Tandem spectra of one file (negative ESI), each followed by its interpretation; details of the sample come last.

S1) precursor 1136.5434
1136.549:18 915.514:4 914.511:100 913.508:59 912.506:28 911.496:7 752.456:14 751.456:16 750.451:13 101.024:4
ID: No annotation. CE 27.5.

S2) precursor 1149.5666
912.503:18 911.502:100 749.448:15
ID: Unassigned. CE 27.5.

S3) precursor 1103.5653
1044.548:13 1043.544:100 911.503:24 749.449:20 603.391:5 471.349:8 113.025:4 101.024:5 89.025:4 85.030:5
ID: Ion C54H87O23-, likely [M+CH3COO]- of C52H84O21; structure open. Estimated probability 0.95. CE 27.5.

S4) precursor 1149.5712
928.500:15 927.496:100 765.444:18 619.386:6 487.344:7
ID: Ion C55H89O25-, likely [M+CH3COO]- of C53H86O23; structure open. Estimated probability 0.98. CE 27.5.

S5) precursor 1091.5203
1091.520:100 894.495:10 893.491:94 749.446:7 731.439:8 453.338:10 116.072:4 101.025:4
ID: Unknown. CE 27.5.

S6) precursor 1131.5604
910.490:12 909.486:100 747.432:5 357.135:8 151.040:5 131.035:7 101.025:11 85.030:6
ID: Ion C55H87O24-, likely [M+CH3COO]- of C53H84O22; structure open. Class: Prenol lipids. Estimated probability 0.95. CE 27.5.

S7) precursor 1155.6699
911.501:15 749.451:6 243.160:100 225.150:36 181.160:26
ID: No confident match or formula. CE 27.5.

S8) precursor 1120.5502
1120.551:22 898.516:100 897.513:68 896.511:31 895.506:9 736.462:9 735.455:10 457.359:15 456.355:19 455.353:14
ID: No annotation. CE 27.5.

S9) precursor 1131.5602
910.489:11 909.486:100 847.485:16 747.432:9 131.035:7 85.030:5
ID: Ion C55H87O24-, likely [M+CH3COO]- of C53H84O22; structure open. Class: Prenol lipids. Estimated probability 0.98. CE 27.5.

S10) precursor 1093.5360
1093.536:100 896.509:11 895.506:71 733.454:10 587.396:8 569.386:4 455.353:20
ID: Ion C53H86ClO21-, likely [M+Cl]- of C53H86O21; structure open. Class: Prenol lipids. Estimated probability 0.94. CE 27.5.

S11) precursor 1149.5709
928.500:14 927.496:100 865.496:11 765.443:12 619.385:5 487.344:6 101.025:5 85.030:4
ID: Ion C55H89O25-, likely [M+CH3COO]- of C53H86O23; structure open. Estimated probability 0.98. CE 27.5.

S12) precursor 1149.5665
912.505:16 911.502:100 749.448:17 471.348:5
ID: Unassigned. CE 27.5.

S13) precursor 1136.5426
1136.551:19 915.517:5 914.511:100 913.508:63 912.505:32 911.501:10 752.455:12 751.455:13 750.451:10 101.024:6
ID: No confident match or formula. CE 27.5.

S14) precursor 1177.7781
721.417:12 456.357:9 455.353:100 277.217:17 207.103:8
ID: Unassigned. CE 27.5.

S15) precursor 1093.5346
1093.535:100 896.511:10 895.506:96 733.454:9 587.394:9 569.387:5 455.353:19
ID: Ion C53H86ClO21-, likely [M+Cl]- of C53H86O21; structure open. Class: Prenol lipids. Estimated probability 0.94. CE 27.5.

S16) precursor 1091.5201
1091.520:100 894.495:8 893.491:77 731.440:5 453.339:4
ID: Not annotated. CE 27.5.

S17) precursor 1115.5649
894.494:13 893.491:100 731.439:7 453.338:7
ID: Ion C55H87O23-, likely [M+CH3COO]- of C53H84O21; structure open. Class: Prenol lipids. Estimated probability 0.98. CE 27.5.
Candidates for C53H84O21 [M+CH3COO]-, with the chance of each: C=C1CCC2(C(=O)OC3OC(CO)C(O)C(O)C3O)CCC3(C)C(=CCC4C5(C)CCC(OC6OCC(O)C(OC7OC(CO)C(O)C(O)C7O)C6OC6OC(C)C(O)C(O)C6O)C(C)(C)C5CCC43C)C2C1C (in silico) (0.10); none of these (0.90)

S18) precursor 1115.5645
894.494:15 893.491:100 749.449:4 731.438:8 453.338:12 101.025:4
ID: Ion C55H87O23-, likely [M+CH3COO]- of C53H84O21; structure open. Class: Prenol lipids. Estimated probability 0.98. CE 27.5.
Candidates for C53H84O21 [M+CH3COO]-, with the chance of each: C=C1CCC2(C(=O)OC3OC(CO)C(O)C(O)C3O)CCC3(C)C(=CCC4C5(C)CCC(OC6OCC(O)C(OC7OC(CO)C(O)C(O)C7O)C6OC6OC(C)C(O)C(O)C6O)C(C)(C)C5CCC43C)C2C1C (in silico) (0.10); none of these (0.90)

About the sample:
Study organism: Ilex latifolia
Mass spectrometer: Q Exactive
Study: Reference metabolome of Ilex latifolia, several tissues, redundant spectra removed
